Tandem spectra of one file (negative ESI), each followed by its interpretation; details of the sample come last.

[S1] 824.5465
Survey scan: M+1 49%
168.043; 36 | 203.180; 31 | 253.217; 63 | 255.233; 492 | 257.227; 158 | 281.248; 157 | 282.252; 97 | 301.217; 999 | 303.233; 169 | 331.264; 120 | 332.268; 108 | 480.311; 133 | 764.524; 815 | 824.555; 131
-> Head-group and chain ions give phosphatidylcholine: PC 16:0_20:5, C44H78NO8P, [M+HCOO]-. It comes off at 8.0 min. Energy setting: 25.
Annotated peaks: 253.217 C16H29O2-; 255.233 C16H31O2-; 257.227 C19H29-; 281.248 C18H33O2-; 301.217 C20H29O2-; 303.233 C20H31O2-; 331.264 C22H35O2-; 480.311 C23H47NO7P-; 764.524 C43H75NO8P- (loss of C2H4O2)

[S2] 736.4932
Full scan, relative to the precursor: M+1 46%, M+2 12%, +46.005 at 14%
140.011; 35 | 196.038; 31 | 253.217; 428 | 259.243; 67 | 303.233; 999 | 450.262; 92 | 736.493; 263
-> Fragments are those of a phosphatidylethanolamine. Mass fits PE 16:1_20:4, C41H72NO8P, as [M-H]-. It comes off at 8.0 min. Energy setting: 25.
Annotated peaks: 253.217 C16H29O2-; 259.243 C19H31-; 303.233 C20H31O2-; 450.262 C21H41NO7P-; 736.493 precursor

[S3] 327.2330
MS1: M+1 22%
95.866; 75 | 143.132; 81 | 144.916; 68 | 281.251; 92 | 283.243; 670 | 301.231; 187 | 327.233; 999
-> Composition C22H31O2-; not identified further. May be an in-source fragment. (p = 0.98). It comes off at 7.8 min. Energy setting: 25.
Annotated peaks: 283.243 C21H31- (loss of CO2); 327.233 precursor

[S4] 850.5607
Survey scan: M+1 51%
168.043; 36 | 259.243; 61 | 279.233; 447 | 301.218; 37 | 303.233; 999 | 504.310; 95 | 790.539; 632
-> PC 18:2_20:4, C46H80NO8P, [M+HCOO]-; phosphatidylcholine by its class-specific fragments. It comes off at 7.9 min. Energy setting: 25.
Annotated peaks: 259.243 C19H31-; 279.233 C18H31O2-; 303.233 C20H31O2-; 504.310 C25H47NO7P-; 790.539 C45H77NO8P- (loss of C2H4O2)

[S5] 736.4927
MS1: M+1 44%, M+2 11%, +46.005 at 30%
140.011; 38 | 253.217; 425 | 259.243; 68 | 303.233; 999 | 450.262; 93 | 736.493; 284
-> Lipid: PE 16:1_20:4 (C41H72NO8P, [M-H]-). It comes off at 7.9 min. Energy setting: 25.
Annotated peaks: 253.217 C16H29O2-; 259.243 C19H31-; 303.233 C20H31O2-; 450.262 C21H41NO7P-; 736.493 precursor

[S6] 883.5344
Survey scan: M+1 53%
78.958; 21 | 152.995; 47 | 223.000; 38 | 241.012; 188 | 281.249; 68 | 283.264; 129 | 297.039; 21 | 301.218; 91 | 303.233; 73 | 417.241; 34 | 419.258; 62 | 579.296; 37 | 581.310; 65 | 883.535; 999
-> Level 3: PI 38:5 | C47H81O13P | [M-H]-. It comes off at 7.9 min. Energy setting: 25.
Annotated peaks: 152.995 C3H6O5P-; 223.000 C6H8O7P-; 241.012 C6H10O8P-; 281.249 C18H33O2-; 283.264 C18H35O2-; 297.039 C16H9O6-; 303.233 C20H31O2-; 417.241 C21H38O6P-; 419.258 C28H35O3-; 581.310 C27H50O11P-; 883.535 precursor

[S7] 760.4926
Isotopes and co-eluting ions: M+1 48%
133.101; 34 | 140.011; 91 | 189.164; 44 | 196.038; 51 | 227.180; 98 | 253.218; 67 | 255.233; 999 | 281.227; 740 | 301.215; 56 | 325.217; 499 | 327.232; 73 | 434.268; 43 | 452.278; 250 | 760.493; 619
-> Likely formula C43H72NO8P ([M-H]-, ion C43H71NO8P-). Class: Glycerophospholipids. (p = 0.97). It comes off at 8.0 min. Energy setting: 25.
Annotated peaks: 140.011 C2H7NO4P-; 189.164 C14H21-; 196.038 C5H11NO5P-; 227.180 C17H23-; 253.218 C16H29O2-; 255.233 C16H31O2-; 281.227 C21H29-; 325.217 C22H29O2-; 327.232 C22H31O2-; 434.268 C21H41NO6P-; 452.278 C21H43NO7P-; 760.493 precursor

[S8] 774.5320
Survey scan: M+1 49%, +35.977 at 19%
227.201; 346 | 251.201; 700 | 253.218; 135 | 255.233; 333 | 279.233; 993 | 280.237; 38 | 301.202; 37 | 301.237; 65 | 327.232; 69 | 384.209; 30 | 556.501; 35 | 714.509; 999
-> Lipid: PC 32:2 (C40H76NO8P, [M+HCOO]-). It comes off at 7.9 min. Energy setting: 25.
Annotated peaks: 227.201 C14H27O2-; 251.201 C16H27O2-; 253.218 C16H29O2-; 255.233 C16H31O2-; 279.233 C18H31O2-; 327.232 C22H31O2-; 714.509 C39H73NO8P- (loss of C2H4O2)

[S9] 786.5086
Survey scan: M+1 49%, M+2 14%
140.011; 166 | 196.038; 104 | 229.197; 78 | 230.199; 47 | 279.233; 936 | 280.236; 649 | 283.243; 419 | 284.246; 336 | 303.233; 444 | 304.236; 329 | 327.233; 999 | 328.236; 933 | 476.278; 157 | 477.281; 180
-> PE 40:8, C45H74NO8P, [M-H]-; phosphatidylethanolamine by its class-specific fragments. Sum composition; the individual chains are not resolved. It comes off at 7.9 min. Energy setting: 25.
Annotated peaks: 140.011 C2H7NO4P-; 196.038 C5H11NO5P-; 229.197 C17H25-; 279.233 C18H31O2-; 283.243 C21H31-; 303.233 C20H31O2-; 327.233 C22H31O2-; 476.278 C23H43NO7P-

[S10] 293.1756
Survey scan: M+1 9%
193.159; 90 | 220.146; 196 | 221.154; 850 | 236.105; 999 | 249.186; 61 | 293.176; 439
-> Composition C17H25O4-; not identified further. (p = 1.00). It comes off at 8.0 min. Energy setting: 25.
Annotated peaks: 193.159 C13H21O-; 220.146 C14H20O2-•; 221.154 C14H21O2- (loss of C3H4O2); 236.105 C13H16O4-•; 249.186 C16H25O2- (loss of CO2); 293.176 precursor

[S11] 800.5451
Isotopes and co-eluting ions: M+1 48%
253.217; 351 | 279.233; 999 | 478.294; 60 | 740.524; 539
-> phosphatidylcholine; PC 16:1_18:2; C42H78NO8P; [M+HCOO]-. Chain lengths come from the fragments; sn-positions and double-bond positions are open. It comes off at 7.9 min. Energy setting: 25.
Annotated peaks: 253.217 C16H29O2-; 279.233 C18H31O2-; 478.294 C23H45NO7P-; 740.524 C41H75NO8P- (loss of C2H4O2)

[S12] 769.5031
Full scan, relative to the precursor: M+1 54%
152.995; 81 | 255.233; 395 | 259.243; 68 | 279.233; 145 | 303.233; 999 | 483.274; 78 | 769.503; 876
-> Lipid: PG 36:4 (C42H75O10P, [M-H]-). It comes off at 7.9 min. Energy setting: 25.
Annotated peaks: 152.995 C3H6O5P-; 255.233 C16H31O2-; 259.243 C19H31-; 279.233 C18H31O2-; 303.233 C20H31O2-; 483.274 C22H44O9P-; 769.503 precursor

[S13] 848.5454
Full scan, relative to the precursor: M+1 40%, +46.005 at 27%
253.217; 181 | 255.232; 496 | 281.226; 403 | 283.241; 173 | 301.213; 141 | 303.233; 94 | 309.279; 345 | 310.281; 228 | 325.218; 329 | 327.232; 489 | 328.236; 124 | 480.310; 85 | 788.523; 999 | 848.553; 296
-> Fragments are those of a phosphatidylcholine. Mass fits PC 16:1_22:6, C46H78NO8P, as [M+HCOO]-. It comes off at 7.9 min. Energy setting: 25.
Annotated peaks: 253.217 C16H29O2-; 255.232 C16H31O2-; 281.226 C21H29-; 303.233 C20H31O2-; 309.279 C20H37O2-; 325.218 C22H29O2-; 327.232 C22H31O2-; 480.310 C23H47NO7P-; 788.523 C45H75NO8P- (loss of C2H4O2); 848.553 precursor

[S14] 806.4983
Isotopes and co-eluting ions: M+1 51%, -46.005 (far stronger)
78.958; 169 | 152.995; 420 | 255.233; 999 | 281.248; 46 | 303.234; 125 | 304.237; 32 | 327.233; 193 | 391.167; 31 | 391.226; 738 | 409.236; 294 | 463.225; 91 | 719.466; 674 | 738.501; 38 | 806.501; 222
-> PS 16:0_22:6, C44H74NO10P, [M-H]-; phosphatidylserine by its class-specific fragments. It comes off at 7.9 min. Energy setting: 25.
Annotated peaks: 152.995 C3H6O5P-; 255.233 C16H31O2-; 281.248 C18H33O2-; 327.233 C22H31O2-; 391.226 C19H36O6P-; 409.236 C19H38O7P-; 463.225 C25H36O6P-; 719.466 C41H68O8P- (loss of C3H5NO2); 806.501 precursor

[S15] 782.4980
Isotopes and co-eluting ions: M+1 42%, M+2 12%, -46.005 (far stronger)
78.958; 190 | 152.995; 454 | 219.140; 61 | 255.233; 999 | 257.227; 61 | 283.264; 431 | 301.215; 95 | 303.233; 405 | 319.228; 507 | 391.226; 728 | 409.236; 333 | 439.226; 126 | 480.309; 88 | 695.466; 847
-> [M-H]- of PS 16:0_20:4, C42H74NO10P (rule-based lipid annotation). It comes off at 7.9 min. Energy setting: 25.
Annotated peaks: 152.995 C3H6O5P-; 255.233 C16H31O2-; 257.227 C19H29-; 283.264 C18H35O2-; 303.233 C20H31O2-; 319.228 C20H31O3-; 391.226 C19H36O6P-; 409.236 C19H38O7P-; 439.226 C23H36O6P-; 480.309 C23H47NO7P-; 695.466 C39H68O8P- (loss of C3H5NO2)

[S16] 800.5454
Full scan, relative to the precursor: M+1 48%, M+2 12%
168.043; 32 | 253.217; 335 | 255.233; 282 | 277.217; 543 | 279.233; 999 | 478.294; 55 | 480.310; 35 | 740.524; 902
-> Lipid: PC 34:3 (C42H78NO8P, [M+HCOO]-). It comes off at 8.0 min. Energy setting: 25.
Annotated peaks: 253.217 C16H29O2-; 255.233 C16H31O2-; 277.217 C18H29O2-; 279.233 C18H31O2-; 478.294 C23H45NO7P-; 740.524 C41H75NO8P- (loss of C2H4O2)

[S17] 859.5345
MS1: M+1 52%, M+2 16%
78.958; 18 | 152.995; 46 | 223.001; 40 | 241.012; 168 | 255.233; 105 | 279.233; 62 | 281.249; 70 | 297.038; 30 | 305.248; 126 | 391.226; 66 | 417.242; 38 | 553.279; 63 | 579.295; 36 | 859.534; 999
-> Lipid: PI 36:3 (C45H81O13P, [M-H]-). Only the total of carbons and double bonds is known. It comes off at 8.0 min. Energy setting: 25.
Annotated peaks: 152.995 C3H6O5P-; 223.001 C6H8O7P-; 241.012 C6H10O8P-; 255.233 C16H31O2-; 279.233 C18H31O2-; 281.249 C18H33O2-; 297.038 C9H14O9P-; 305.248 C20H33O2-; 391.226 C19H36O6P-; 417.242 C21H38O6P-; 553.279 C25H46O11P-; 579.295 C27H48O11P-; 859.534 precursor

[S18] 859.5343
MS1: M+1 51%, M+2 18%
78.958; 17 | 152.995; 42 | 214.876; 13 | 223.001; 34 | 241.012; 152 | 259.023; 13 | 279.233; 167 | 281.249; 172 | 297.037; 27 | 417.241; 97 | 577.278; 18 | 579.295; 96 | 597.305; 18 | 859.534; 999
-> Lipid: PI 18:1_18:2 (C45H81O13P, [M-H]-). It comes off at 7.9 min. Energy setting: 25.
Annotated peaks: 152.995 C3H6O5P-; 223.001 C6H8O7P-; 241.012 C6H10O8P-; 259.023 C6H12O9P-; 279.233 C18H31O2-; 281.249 C18H33O2-; 297.037 C9H14O9P-; 417.241 C21H38O6P-; 577.278 C27H46O11P-; 579.295 C27H48O11P-; 597.305 C27H50O12P-; 859.534 precursor

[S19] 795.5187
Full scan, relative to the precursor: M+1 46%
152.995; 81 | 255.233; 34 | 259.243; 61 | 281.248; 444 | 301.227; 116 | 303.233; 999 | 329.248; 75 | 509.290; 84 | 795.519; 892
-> phosphatidylglycerol (or its isomer BMP); PG 18:1_20:4; C44H77O10P; [M-H]-. It comes off at 8.0 min. Energy setting: 25.
Annotated peaks: 152.995 C3H6O5P-; 259.243 C19H31-; 281.248 C18H33O2-; 303.233 C20H31O2-; 329.248 C22H33O2-; 795.519 precursor

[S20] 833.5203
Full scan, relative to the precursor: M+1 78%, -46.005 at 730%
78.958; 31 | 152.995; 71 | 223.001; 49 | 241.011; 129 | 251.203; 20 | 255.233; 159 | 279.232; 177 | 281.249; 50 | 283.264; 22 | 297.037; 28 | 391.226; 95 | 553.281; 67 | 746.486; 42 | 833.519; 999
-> phosphatidylinositol; PI 16:0_18:2; C43H79O13P; [M-H]-. It comes off at 8.0 min. Energy setting: 25.
Annotated peaks: 78.958 O3P-; 152.995 C3H6O5P-; 223.001 C6H8O7P-; 255.233 C16H31O2-; 279.232 C18H31O2-; 281.249 C18H33O2-; 283.264 C18H35O2-; 297.037 C9H14O9P-; 391.226 C19H36O6P-; 833.519 precursor

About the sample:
Organism or sample type: Mus musculus
Mass spectrometer: Thermo Q Exactive Plus Orbitrap
Preparation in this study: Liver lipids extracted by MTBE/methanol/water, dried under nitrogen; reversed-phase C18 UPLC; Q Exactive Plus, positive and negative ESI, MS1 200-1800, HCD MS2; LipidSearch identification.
Sample metadata: treatment: 24 h fasting, no NAC; genotype: wild type; method: negative mode, reversed phase C18; material: liver; chromatography: Reversed phase; ACQUITY UPLC CSH C18 (100 x 2.1mm,1.7um)
Dataset: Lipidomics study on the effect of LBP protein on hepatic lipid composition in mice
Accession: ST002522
